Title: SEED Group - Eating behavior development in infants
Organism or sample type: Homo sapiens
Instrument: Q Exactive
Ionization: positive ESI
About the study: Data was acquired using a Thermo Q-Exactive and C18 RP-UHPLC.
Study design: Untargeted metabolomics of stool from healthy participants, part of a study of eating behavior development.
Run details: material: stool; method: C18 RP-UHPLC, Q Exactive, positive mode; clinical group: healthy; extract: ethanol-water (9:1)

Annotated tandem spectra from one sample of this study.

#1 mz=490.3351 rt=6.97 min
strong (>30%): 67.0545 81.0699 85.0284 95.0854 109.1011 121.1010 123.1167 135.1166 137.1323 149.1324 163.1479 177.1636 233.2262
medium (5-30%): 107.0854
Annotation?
C25H48NO8+; most likely C25H44O8 as [M+NH4]+. No structure assigned.
Annotated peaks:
- m/z 233.2262 C17H29+
- m/z 177.1636 C13H21+
- m/z 163.1479 C12H19+
- m/z 149.1324 C11H17+
- m/z 137.1323 C10H17+
- m/z 135.1166 C10H15+
- m/z 123.1167 C9H15+
- m/z 121.1010 C9H13+
- m/z 109.1011 C8H13+
- m/z 107.0854 C8H11+
- m/z 95.0854 C7H11+
- m/z 85.0284 C4H5O2+
- m/z 81.0699 C6H9+
- m/z 67.0545 C5H7+

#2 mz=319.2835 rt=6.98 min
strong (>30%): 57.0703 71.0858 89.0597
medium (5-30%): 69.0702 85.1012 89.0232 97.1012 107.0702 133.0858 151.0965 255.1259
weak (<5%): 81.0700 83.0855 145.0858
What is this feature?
Level 2: Triethylene Glycol Monododecyl Ether | C18H38O4 | [M+H]+ | CCCCCCCCCCCCOCCOCCOCCO The spectrum does not place double bonds or branches.
Annotated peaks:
- m/z 151.0965 C6H15O4+
- m/z 107.0702 C4H11O3+
- m/z 97.1012 C7H13+
- m/z 85.1012 C6H13+
- m/z 71.0858 C5H11+
- m/z 57.0703 C4H9+

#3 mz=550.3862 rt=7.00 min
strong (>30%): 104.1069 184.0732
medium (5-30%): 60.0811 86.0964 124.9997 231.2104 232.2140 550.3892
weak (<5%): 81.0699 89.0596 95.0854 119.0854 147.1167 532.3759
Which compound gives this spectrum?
[M+H]+ of LPC 20:1, C28H56NO7P (rule-based lipid annotation).
Annotated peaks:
- m/z 550.3892 C28H57NO7P+ precursor
- m/z 532.3759 C28H55NO6P+
- m/z 231.2104 C17H27+
- m/z 184.0732 C5H15NO4P+
- m/z 124.9997 C2H6O4P+
- m/z 104.1069 C5H14NO+
- m/z 86.0964 C5H12N+
- m/z 60.0811 C3H10N+

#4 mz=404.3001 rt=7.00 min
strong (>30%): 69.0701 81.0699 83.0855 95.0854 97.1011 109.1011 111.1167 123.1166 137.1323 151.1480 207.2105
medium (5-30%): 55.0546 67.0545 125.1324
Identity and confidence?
C21H42NO6+; most likely C21H38O6 as [M+NH4]+. No structure assigned.
Annotated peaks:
- m/z 207.2105 C15H27+
- m/z 151.1480 C11H19+
- m/z 137.1323 C10H17+
- m/z 125.1324 C9H17+
- m/z 123.1166 C9H15+
- m/z 111.1167 C8H15+
- m/z 109.1011 C8H13+
- m/z 97.1011 C7H13+
- m/z 95.0854 C7H11+
- m/z 83.0855 C6H11+
- m/z 81.0699 C6H9+
- m/z 69.0701 C5H9+
- m/z 67.0545 C5H7+
- m/z 55.0546 C4H7+

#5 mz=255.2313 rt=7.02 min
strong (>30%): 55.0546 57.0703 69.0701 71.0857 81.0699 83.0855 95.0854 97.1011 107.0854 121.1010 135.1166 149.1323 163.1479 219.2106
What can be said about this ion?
The ion is C16H31O2+.
Annotated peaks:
- m/z 219.2106 C16H27+
- m/z 135.1166 C10H15+
- m/z 121.1010 C9H13+
- m/z 107.0854 C8H11+
- m/z 97.1011 C7H13+
- m/z 95.0854 C7H11+
- m/z 83.0855 C6H11+
- m/z 81.0699 C6H9+
- m/z 71.0857 C5H11+
- m/z 69.0701 C5H9+
- m/z 57.0703 C4H9+
- m/z 55.0546 C4H7+

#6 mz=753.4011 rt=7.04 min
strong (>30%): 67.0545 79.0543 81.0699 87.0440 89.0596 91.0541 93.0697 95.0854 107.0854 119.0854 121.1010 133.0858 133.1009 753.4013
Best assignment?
Formula C39H60O14 ([M+H]+), rings plus double bonds: 10. No structure assigned.
Annotated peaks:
- m/z 753.4013 C39H61O14+ precursor
- m/z 121.1010 C9H13+
- m/z 119.0854 C9H11+
- m/z 107.0854 C8H11+
- m/z 95.0854 C7H11+
- m/z 93.0697 C7H9+
- m/z 91.0541 C7H7+
- m/z 89.0596 C4H9O2+
- m/z 87.0440 C4H7O2+
- m/z 81.0699 C6H9+
- m/z 79.0543 C6H7+
- m/z 67.0545 C5H7+

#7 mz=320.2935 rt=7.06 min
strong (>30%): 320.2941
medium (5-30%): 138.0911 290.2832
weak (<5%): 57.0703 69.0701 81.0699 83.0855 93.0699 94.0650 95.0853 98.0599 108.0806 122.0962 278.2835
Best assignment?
The ion is C21H38NO+.
Annotated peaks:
- m/z 320.2941 C21H38NO+ precursor
- m/z 290.2832 C20H36N+
- m/z 278.2835 C19H36N+
- m/z 138.0911 C8H12NO+
- m/z 122.0962 C8H12N+
- m/z 108.0806 C7H10N+
- m/z 98.0599 C5H8NO+
- m/z 95.0853 C7H11+
- m/z 94.0650 C6H8N+
- m/z 93.0699 C7H9+
- m/z 83.0855 C6H11+
- m/z 81.0699 C6H9+
- m/z 69.0701 C5H9+
- m/z 57.0703 C4H9+

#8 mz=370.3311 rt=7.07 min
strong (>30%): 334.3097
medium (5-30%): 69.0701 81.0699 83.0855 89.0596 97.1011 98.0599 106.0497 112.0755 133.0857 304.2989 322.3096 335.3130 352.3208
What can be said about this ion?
C22H44NO3+; most likely C22H43NO3 as [M+H]+. No structure assigned.
Annotated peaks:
- m/z 352.3208 C22H42NO2+
- m/z 334.3097 C22H40NO+
- m/z 322.3096 C21H40NO+
- m/z 304.2989 C21H38N+
- m/z 112.0755 C6H10NO+
- m/z 106.0497 C3H8NO3+
- m/z 98.0599 C5H8NO+
- m/z 97.1011 C7H13+
- m/z 83.0855 C6H11+
- m/z 81.0699 C6H9+
- m/z 69.0701 C5H9+

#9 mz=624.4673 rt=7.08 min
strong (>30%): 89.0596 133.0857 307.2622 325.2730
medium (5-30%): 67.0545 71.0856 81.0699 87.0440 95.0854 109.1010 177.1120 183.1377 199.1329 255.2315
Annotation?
C32H66NO10+; most likely C32H62O10 as [M+NH4]+. No structure assigned.
Annotated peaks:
- m/z 325.2730 C20H37O3+
- m/z 307.2622 C20H35O2+
- m/z 255.2315 C16H31O2+
- m/z 199.1329 C11H19O3+
- m/z 183.1377 C11H19O2+
- m/z 177.1120 C8H17O4+
- m/z 109.1010 C8H13+
- m/z 95.0854 C7H11+
- m/z 89.0596 C4H9O2+
- m/z 87.0440 C4H7O2+
- m/z 81.0699 C6H9+
- m/z 71.0856 C5H11+
- m/z 67.0545 C5H7+
Structure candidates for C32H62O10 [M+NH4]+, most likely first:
- CCCCCCC(O)CC=CCCCCCCCC(=O)OCCOCCOCCOCCOCCOCCOCCO (in silico): 10%
- none of these: 90%

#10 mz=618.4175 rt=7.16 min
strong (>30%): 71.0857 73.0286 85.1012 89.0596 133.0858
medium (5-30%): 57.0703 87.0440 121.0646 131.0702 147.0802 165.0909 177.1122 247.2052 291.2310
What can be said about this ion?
Level 3: related to the [M+NH4]+ ion of Nonoxynol-9, CCCCCCCCCc1ccc(OCCOCCOCCOCCOCCOCCOCCOCCOCCO)cc1, with -CH4 (-16.0313 Da). Formula C32H56O10, [M+NH4]+. The formula is firmer than the structure.
Annotated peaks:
- m/z 291.2310 C19H31O2+
- m/z 247.2052 C17H27O+
- m/z 177.1122 C8H17O4+
- m/z 165.0909 C10H13O2+
- m/z 147.0802 C10H11O+
- m/z 131.0702 C6H11O3+
- m/z 121.0646 C8H9O+
- m/z 89.0596 C4H9O2+
- m/z 87.0440 C4H7O2+
- m/z 85.1012 C6H13+
- m/z 73.0286 C3H5O2+
- m/z 71.0857 C5H11+
- m/z 57.0703 C4H9+

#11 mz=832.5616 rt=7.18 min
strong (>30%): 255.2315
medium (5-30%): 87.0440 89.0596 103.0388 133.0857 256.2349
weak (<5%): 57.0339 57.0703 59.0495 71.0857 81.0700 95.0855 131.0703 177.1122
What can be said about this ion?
C40H82NO16+; most likely C40H78O16 as [M+NH4]+. No structure assigned. Likely class: Carboxylic acids and derivatives.
Annotated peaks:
- m/z 255.2315 C16H31O2+
- m/z 103.0388 C4H7O3+
- m/z 89.0596 C4H9O2+
- m/z 87.0440 C4H7O2+
Structure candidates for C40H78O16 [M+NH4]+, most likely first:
- CCCCCCCCCCCCCC(=O)OCCOCCOCCOCCOCCOCCOCCOCCOCCOCCOCCOCCOCC(=O)O (in silico): 20%
- none of these: 80%

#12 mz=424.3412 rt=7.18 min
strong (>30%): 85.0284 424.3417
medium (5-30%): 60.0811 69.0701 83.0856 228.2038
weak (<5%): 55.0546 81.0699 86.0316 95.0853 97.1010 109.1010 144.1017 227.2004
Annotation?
The ion is C25H46NO4+.
Annotated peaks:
- m/z 424.3417 C25H46NO4+ precursor
- m/z 85.0284 C4H5O2+
- m/z 83.0856 C6H11+
- m/z 69.0701 C5H9+
- m/z 60.0811 C3H10N+

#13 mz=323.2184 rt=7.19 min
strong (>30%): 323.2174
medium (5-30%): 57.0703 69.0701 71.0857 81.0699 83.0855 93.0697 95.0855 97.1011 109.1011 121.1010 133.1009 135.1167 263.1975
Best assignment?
C17H32NaO4+; most likely C17H32O4 as [M+Na]+. No structure assigned.
Annotated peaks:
- m/z 323.2174 C17H32NaO4+ precursor
- m/z 263.1975 C15H28NaO2+
- m/z 135.1167 C10H15+
- m/z 121.1010 C9H13+
- m/z 109.1011 C8H13+
- m/z 97.1011 C7H13+
- m/z 95.0855 C7H11+
- m/z 93.0697 C7H9+
- m/z 83.0855 C6H11+
- m/z 81.0699 C6H9+
- m/z 71.0857 C5H11+
- m/z 69.0701 C5H9+
- m/z 57.0703 C4H9+

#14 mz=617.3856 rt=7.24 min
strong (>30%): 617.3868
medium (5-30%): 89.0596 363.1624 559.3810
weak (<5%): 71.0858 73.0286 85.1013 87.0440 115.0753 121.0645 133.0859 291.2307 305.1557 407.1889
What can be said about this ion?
C30H58NaO11+; most likely C30H58O11 as [M+Na]+. No structure assigned.
Annotated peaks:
- m/z 617.3868 C30H58NaO11+ precursor
- m/z 305.1557 C12H26NaO7+
- m/z 121.0645 C8H9O+
- m/z 115.0753 C6H11O2+
- m/z 89.0596 C4H9O2+
- m/z 87.0440 C4H7O2+
- m/z 85.1013 C6H13+
- m/z 73.0286 C3H5O2+
- m/z 71.0858 C5H11+
Structure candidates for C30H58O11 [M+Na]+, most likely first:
- CCCCCCCCCCCCCC(=O)OCCOCCOCCOCCOCCOCCOCCOCC(=O)O (in silico): 22%
- none of these: 78%

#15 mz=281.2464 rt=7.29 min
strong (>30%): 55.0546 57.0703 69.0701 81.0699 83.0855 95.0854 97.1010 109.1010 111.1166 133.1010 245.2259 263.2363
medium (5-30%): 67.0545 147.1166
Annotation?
The ion is C18H33O2+.
Annotated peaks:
- m/z 263.2363 C18H31O+
- m/z 245.2259 C18H29+
- m/z 147.1166 C11H15+
- m/z 111.1166 C8H15+
- m/z 109.1010 C8H13+
- m/z 97.1010 C7H13+
- m/z 95.0854 C7H11+
- m/z 83.0855 C6H11+
- m/z 81.0699 C6H9+
- m/z 69.0701 C5H9+
- m/z 67.0545 C5H7+
- m/z 57.0703 C4H9+
- m/z 55.0546 C4H7+

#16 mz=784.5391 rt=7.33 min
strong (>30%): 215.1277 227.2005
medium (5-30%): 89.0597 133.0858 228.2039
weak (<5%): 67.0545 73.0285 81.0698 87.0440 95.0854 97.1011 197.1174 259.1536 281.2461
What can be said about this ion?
C39H78NO14+; most likely C39H74O14 as [M+NH4]+. No structure assigned.
Annotated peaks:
- m/z 259.1536 C13H23O5+
- m/z 227.2005 C14H27O2+
- m/z 215.1277 C11H19O4+
- m/z 89.0597 C4H9O2+
- m/z 87.0440 C4H7O2+

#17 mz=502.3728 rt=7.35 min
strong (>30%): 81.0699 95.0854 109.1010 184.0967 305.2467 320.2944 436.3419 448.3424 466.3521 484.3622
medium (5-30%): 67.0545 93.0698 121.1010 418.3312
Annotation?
Tentative composition C27H52NO7+.
Annotated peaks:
- m/z 484.3622 C27H50NO6+
- m/z 466.3521 C27H48NO5+
- m/z 448.3424 C27H46NO4+
- m/z 436.3419 C26H46NO4+
- m/z 418.3312 C26H44NO3+
- m/z 320.2944 C21H38NO+
- m/z 184.0967 C9H14NO3+
- m/z 121.1010 C9H13+
- m/z 109.1010 C8H13+
- m/z 95.0854 C7H11+
- m/z 93.0698 C7H9+
- m/z 81.0699 C6H9+
- m/z 67.0545 C5H7+

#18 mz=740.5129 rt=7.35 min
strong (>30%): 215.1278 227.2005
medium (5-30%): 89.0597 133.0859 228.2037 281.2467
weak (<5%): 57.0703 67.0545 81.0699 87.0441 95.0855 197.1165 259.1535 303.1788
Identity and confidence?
C37H74NO13+; most likely C37H70O13 as [M+NH4]+. No structure assigned.
Annotated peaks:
- m/z 281.2467 C18H33O2+
- m/z 259.1535 C13H23O5+
- m/z 227.2005 C14H27O2+
- m/z 215.1278 C11H19O4+
- m/z 89.0597 C4H9O2+
Structure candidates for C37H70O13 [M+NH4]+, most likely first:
- CCCCCCCCCCCC(=O)OCCOCCOCCOCCOCCOCCOCCOCCOC(=O)CCCCCCCC(=O)O (in silico): 15%
- C#CCOCCOCCOCCOCCOCCOCCOCCOCCOCCOCCOCCOC(=O)CCCCCCCCCCC: 3%
- none of these: 82%

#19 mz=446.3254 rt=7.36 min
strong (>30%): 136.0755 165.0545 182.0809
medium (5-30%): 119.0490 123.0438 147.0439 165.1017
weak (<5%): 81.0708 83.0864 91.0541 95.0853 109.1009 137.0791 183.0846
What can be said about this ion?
The ion is C27H44NO4+.
Annotated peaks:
- m/z 182.0809 C9H12NO3+
- m/z 165.0545 C9H9O3+
- m/z 147.0439 C9H7O2+
- m/z 136.0755 C8H10NO+
- m/z 123.0438 C7H7O2+
- m/z 119.0490 C8H7O+
- m/z 95.0853 C7H11+

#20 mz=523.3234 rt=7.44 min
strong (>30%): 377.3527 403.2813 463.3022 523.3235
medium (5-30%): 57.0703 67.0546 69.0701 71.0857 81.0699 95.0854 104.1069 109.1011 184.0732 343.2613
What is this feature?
C27H48NaO8+; most likely C27H48O8 as [M+Na]+. No structure assigned.
Annotated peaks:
- m/z 523.3235 C27H48NaO8+ precursor
- m/z 463.3022 C25H44NaO6+
- m/z 403.2813 C23H40NaO4+
- m/z 343.2613 C21H36NaO2+
- m/z 184.0732 C9H12O4+•
- m/z 109.1011 C8H13+
- m/z 95.0854 C7H11+
- m/z 81.0699 C6H9+
- m/z 71.0857 C5H11+
- m/z 69.0701 C5H9+
- m/z 67.0546 C5H7+
- m/z 57.0703 C4H9+
Structure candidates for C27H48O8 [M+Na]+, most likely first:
- 2,3-diacetyloxypropyl 12-acetyloxyoctadecanoate, CCCCCCC(CCCCCCCCCCC(=O)OCC(COC(C)=O)OC(C)=O)OC(C)=O: 12%
- none of these: 88%

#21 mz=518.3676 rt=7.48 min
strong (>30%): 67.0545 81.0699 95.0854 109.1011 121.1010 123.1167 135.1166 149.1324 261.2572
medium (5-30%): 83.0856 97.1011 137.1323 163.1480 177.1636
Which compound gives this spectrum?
C27H52NO8+; most likely C27H48O8 as [M+NH4]+. No structure assigned.
Annotated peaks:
- m/z 261.2572 C19H33+
- m/z 177.1636 C13H21+
- m/z 163.1480 C12H19+
- m/z 149.1324 C11H17+
- m/z 137.1323 C10H17+
- m/z 135.1166 C10H15+
- m/z 123.1167 C9H15+
- m/z 121.1010 C9H13+
- m/z 109.1011 C8H13+
- m/z 97.1011 C7H13+
- m/z 95.0854 C7H11+
- m/z 83.0856 C6H11+
- m/z 81.0699 C6H9+
- m/z 67.0545 C5H7+

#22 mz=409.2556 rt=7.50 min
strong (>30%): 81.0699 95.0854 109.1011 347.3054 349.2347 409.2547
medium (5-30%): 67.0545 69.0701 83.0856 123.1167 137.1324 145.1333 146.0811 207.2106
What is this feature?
C21H38NaO6+; most likely C21H38O6 as [M+Na]+. No structure assigned.
Annotated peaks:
- m/z 409.2547 C21H38NaO6+ precursor
- m/z 349.2347 C19H34NaO4+
- m/z 207.2106 C15H27+
- m/z 137.1324 C10H17+
- m/z 123.1167 C9H15+
- m/z 109.1011 C8H13+
- m/z 95.0854 C7H11+
- m/z 83.0856 C6H11+
- m/z 81.0699 C6H9+
- m/z 69.0701 C5H9+
- m/z 67.0545 C5H7+
Structure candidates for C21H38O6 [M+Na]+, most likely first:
- (2,3-diacetyloxy-4-methyltetradecyl) acetate, CCCCCCCCCCC(C)C(OC(C)=O)C(COC(C)=O)OC(C)=O: 5%
- (6,10-diacetyloxy-3,7,11-trimethyldodecyl) acetate, CC(=O)OCCC(C)CCC(OC(C)=O)C(C)CCC(OC(C)=O)C(C)C: 5%
- CCCCCCCCCCCCC(OC(C)=O)C(COC(C)=O)OC(C)=O (in silico): 4%
- none of these: 86%

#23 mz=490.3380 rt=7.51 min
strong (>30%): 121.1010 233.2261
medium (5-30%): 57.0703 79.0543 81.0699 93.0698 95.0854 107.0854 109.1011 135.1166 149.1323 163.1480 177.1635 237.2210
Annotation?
C25H48NO8+; most likely C25H44O8 as [M+NH4]+. No structure assigned.
Annotated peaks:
- m/z 237.2210 C16H29O+
- m/z 233.2261 C17H29+
- m/z 177.1635 C13H21+
- m/z 163.1480 C12H19+
- m/z 149.1323 C11H17+
- m/z 135.1166 C10H15+
- m/z 121.1010 C9H13+
- m/z 109.1011 C8H13+
- m/z 107.0854 C8H11+
- m/z 95.0854 C7H11+
- m/z 93.0698 C7H9+
- m/z 81.0699 C6H9+
- m/z 79.0543 C6H7+
- m/z 57.0703 C4H9+

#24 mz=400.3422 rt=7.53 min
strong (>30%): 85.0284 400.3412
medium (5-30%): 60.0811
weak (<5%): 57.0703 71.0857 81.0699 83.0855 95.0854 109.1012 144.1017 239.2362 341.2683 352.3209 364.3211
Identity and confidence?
The ion is C23H46NO4+. Likely class: Fatty Acyls.
Annotated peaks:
- m/z 400.3412 C23H46NO4+ precursor
- m/z 341.2683 C20H37O4+
- m/z 85.0284 C4H5O2+
- m/z 60.0811 C3H10N+

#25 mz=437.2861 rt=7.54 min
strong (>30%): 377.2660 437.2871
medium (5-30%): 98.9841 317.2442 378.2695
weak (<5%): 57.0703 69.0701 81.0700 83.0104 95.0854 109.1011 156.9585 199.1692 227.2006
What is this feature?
C23H42NaO6+; most likely C23H42O6 as [M+Na]+. No structure assigned.
Annotated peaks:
- m/z 437.2871 C23H42NaO6+ precursor
- m/z 377.2660 C21H38NaO4+
- m/z 317.2442 C19H34NaO2+
- m/z 227.2006 C14H27O2+
- m/z 109.1011 C8H13+
- m/z 95.0854 C7H11+
- m/z 83.0104 C2H4NaO2+
- m/z 81.0700 C6H9+
- m/z 57.0703 C4H9+
Structure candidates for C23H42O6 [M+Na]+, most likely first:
- methyl 9,10-diacetyloxyoctadecanoate, CCCCCCCCC(OC(C)=O)C(CCCCCCCC(=O)OC)OC(C)=O: 26%
- methyl 9,13-diacetyloxyoctadecanoate, CCCCCC(CCCC(CCCCCCCC(=O)OC)OC(C)=O)OC(C)=O: 4%
- none of these: 70%

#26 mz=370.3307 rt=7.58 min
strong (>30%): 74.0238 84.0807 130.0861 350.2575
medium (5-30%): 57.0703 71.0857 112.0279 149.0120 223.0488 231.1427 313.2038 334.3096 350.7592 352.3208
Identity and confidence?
The ion is C22H44NO3+.
Annotated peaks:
- m/z 352.3208 C22H42NO2+
- m/z 334.3096 C22H40NO+
- m/z 130.0861 C6H12NO2+
- m/z 84.0807 C5H10N+
- m/z 74.0238 C2H4NO2+
- m/z 71.0857 C5H11+
- m/z 57.0703 C4H9+

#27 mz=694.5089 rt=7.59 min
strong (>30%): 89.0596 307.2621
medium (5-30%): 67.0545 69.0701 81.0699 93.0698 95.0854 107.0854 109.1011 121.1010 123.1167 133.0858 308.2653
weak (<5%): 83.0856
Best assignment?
C36H72NO11+; most likely C36H68O11 as [M+NH4]+. No structure assigned.
Annotated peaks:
- m/z 307.2621 C20H35O2+
- m/z 123.1167 C9H15+
- m/z 121.1010 C9H13+
- m/z 109.1011 C8H13+
- m/z 107.0854 C8H11+
- m/z 95.0854 C7H11+
- m/z 93.0698 C7H9+
- m/z 89.0596 C4H9O2+
- m/z 83.0856 C6H11+
- m/z 81.0699 C6H9+
- m/z 69.0701 C5H9+
- m/z 67.0545 C5H7+
Structure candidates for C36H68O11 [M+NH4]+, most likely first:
- CCCCCC=CCC=CCCCCCCCC(=O)OCCOCCOCCOCCOCCOCCOCCOCCOCCO (in silico): 22%
- none of these: 78%

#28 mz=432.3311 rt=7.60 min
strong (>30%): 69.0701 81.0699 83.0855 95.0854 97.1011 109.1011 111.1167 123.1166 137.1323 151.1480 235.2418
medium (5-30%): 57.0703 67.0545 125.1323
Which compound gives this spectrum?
C23H46NO6+; most likely C23H42O6 as [M+NH4]+. No structure assigned.
Annotated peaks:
- m/z 235.2418 C17H31+
- m/z 151.1480 C11H19+
- m/z 137.1323 C10H17+
- m/z 125.1323 C9H17+
- m/z 123.1166 C9H15+
- m/z 111.1167 C8H15+
- m/z 109.1011 C8H13+
- m/z 97.1011 C7H13+
- m/z 95.0854 C7H11+
- m/z 83.0855 C6H11+
- m/z 81.0699 C6H9+
- m/z 69.0701 C5H9+
- m/z 67.0545 C5H7+
- m/z 57.0703 C4H9+

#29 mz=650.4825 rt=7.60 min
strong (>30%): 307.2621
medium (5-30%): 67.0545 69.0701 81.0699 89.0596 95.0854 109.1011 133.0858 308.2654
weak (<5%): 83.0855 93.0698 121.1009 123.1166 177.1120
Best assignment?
C34H68NO10+; most likely C34H64O10 as [M+NH4]+. No structure assigned.
Annotated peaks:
- m/z 307.2621 C20H35O2+
- m/z 109.1011 C8H13+
- m/z 95.0854 C7H11+
- m/z 81.0699 C6H9+
- m/z 69.0701 C5H9+
- m/z 67.0545 C5H7+
Structure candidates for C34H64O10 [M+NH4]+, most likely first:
- CCCCCC=CCC=CCCCCCCCC(=O)OCCOCCOCCOCCOCCOCCOCCOCCO (in silico): 19%
- none of these: 81%

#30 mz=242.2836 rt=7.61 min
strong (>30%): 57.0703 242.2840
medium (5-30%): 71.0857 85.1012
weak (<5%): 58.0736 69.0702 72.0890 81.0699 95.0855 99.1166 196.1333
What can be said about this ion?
The ion is C16H36N+.
Annotated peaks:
- m/z 242.2840 C16H36N+ precursor
- m/z 85.1012 C6H13+
- m/z 71.0857 C5H11+
- m/z 57.0703 C4H9+
